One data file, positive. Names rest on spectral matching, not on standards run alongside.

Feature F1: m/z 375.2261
TALL, > 50 %: 375.2242 [C16H31N4O6+ (precursor)]
MEDIUM, 10–50 %: 100.0753 [C5H10NO+] 169.0972 [C8H13N2O2+] 228.1701 [C11H22N3O2+]
SHORT, ≤ 10 %: 58.0651 [C3H8N+] 60.0807 [C3H10N+] 117.1020 [C5H13N2O+] 187.1080 [C8H15N2O3+] 246.1815 [C11H24N3O3+] 316.1503 [C13H22N3O6+ (C3H9N lost)]
Interpretation: Ion formula C16H31N4O6+; adduct and structure open. Likely class: Carboxylic acids and derivatives. Eluted at 20.8 min.

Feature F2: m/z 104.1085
TALL, > 50 %: 45.0332 [C2H5O+ (C3H9N lost)] 60.0807 [C3H10N+ (C2H4O lost)]
MEDIUM, 10–50 %: 45.0570 58.0650 [C3H8N+ (C2H6O lost)] 59.0727 104.1072 [C5H14NO+ (precursor)]
SHORT, ≤ 10 %: 44.0491 [C2H6N+ (C3H8O lost)]
Interpretation: Ion formula C5H14NO+; adduct and structure open. Likely class: Organonitrogen compounds. Eluted at 22.8 min.

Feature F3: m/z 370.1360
TALL, > 50 %: 104.1071 [C5H14NO+]
MEDIUM, 10–50 %: 60.0806 [C3H10N+] 85.0286 [C4H5O2+] 122.9917 [C2H3O6+] 132.9946 172.1141 177.0025 [C5H5O7+] 226.0920 [C7H16NO7+] 274.1461 294.1171 [C11H20NO8+ (C2H4O3 lost)]
Interpretation: Ion C13H24NO11+; neutral C13H23NO11, RDBE 3; structure open. Eluted at 23.1 min.

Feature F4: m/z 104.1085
TALL, > 50 %: 60.0805 [C3H10N+ (C2H4O lost)]
MEDIUM, 10–50 %: 45.0333 [C2H5O+ (C3H9N lost)] 45.0567 58.0652 [C3H8N+ (C2H6O lost)] 59.0724 104.1074 [C5H14NO+ (precursor)]
SHORT, ≤ 10 %: 44.0488 [C2H6N+ (C3H8O lost)] 57.0328 [C3H5O+ (C2H9N lost)]
Interpretation: Ion formula C5H14NO+; adduct and structure open. Likely class: Organonitrogen compounds. Eluted at 23.5 min.

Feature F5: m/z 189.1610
TALL, > 50 %: 130.0862 [C6H12NO2+ (C3H9N lost)] 189.1600 [C9H21N2O2+ (precursor)]
MEDIUM, 10–50 %: 60.0806 [C3H10N+] 84.0805 [C5H10N+]
SHORT, ≤ 10 %: 144.1372
Interpretation: Ion formula C9H21N2O2+; adduct and structure open. Likely class: Carboxylic acids and derivatives. Eluted at 23.5 min.

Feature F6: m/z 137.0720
TALL, > 50 %: 78.0336 [C5H4N+ (C2H5NO lost)] 79.0417 [C5H5N+•]
MEDIUM, 10–50 %: 41.0383 [C3H5+ (C4H4N2O lost)] 51.0222 [C4H3+ (C3H6N2O lost)] 52.0308 53.0390 [C4H5+ (C3H4N2O lost)] 65.0381 [C5H5+ (C2H4N2O lost)] 67.0545 [C5H7+ (C2H2N2O lost)] 92.0504 94.0641 [C6H8N+ (HNCO lost)]
Interpretation: Ion formula C7H9N2O+; adduct and structure open. Likely class: Pyridines and derivatives. Eluted at 25.9 min.
Ranked candidates for C7H9N2O [M]+: 1-Methylnicotinamide, C[n+]1cccc(C(N)=O)c1: 28% | 1-methylpyridin-1-ium-4-carboxamide, C[n+]1ccc(C(N)=O)cc1: 4% | other: 68%

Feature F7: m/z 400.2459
TALL, > 50 %: 365.2075 [C19H29N2O5+ (H2O + NH3 lost)]
MEDIUM, 10–50 %: 193.1334 [C11H17N2O+] 291.1700 [C16H23N2O3+] 313.1761 [C15H25N2O5+ (C4H9NO lost)] 383.2180 [C19H31N2O6+ (NH3 lost)]
SHORT, ≤ 10 %: 145.0857 [C7H13O3+] 263.1757 [C15H23N2O2+] 295.1651 [C15H23N2O4+] 358.8851
Interpretation: Ion C19H34N3O6+, likely [M+NH4]+ of C19H30N2O6; structure open. Eluted at 29.1 min.

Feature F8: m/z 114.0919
TALL, > 50 %: 44.0125 [CH2NO+ (C5H10 lost)] 86.0596 114.0911 [C6H12NO+ (precursor)]
MEDIUM, 10–50 %: 41.0380 [C3H5+ (C3H7NO lost)] 43.0534 [C3H7+ (C3H5NO lost)] 55.0546 [C4H7+ (C2H5NO lost)] 69.0334 69.0696 [C5H9+ (CH3NO lost)] 79.0537 [C6H7+ (H2O + NH3 lost)] 96.0804 [C6H10N+ (H2O lost)]
Interpretation: C6H11NO, [M+H]+: Caprolactam or an isomer (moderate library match). O=C1CCCCCN1 Ambiguous: Cyclohexanone oxime (ON=C1CCCCC1) fits too. (Organoheterocyclic compounds / Lactams). Eluted at 29.7 min.

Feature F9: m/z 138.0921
TALL, > 50 %: 77.0378 [C6H5+ (C2H7NO lost)]
MEDIUM, 10–50 %: 51.0221 [C4H3+ (C4H9NO lost)] 65.0381 [C5H5+ (C3H7NO lost)] 91.0537 [C7H7+ (CH5NO lost)]
SHORT, ≤ 10 %: 41.0375 78.0460 94.0404 103.0529
Interpretation: Ion formula C8H12NO+; adduct and structure open. Likely class: Benzene and substituted derivatives. Eluted at 29.8 min.

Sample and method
Organism or sample type: Mus musculus
Acquired on: Agilent 6545 series quadrupole
Sample metadata: time: day 9; material: feces; mouse group: B; strain: C57BL/6
Project: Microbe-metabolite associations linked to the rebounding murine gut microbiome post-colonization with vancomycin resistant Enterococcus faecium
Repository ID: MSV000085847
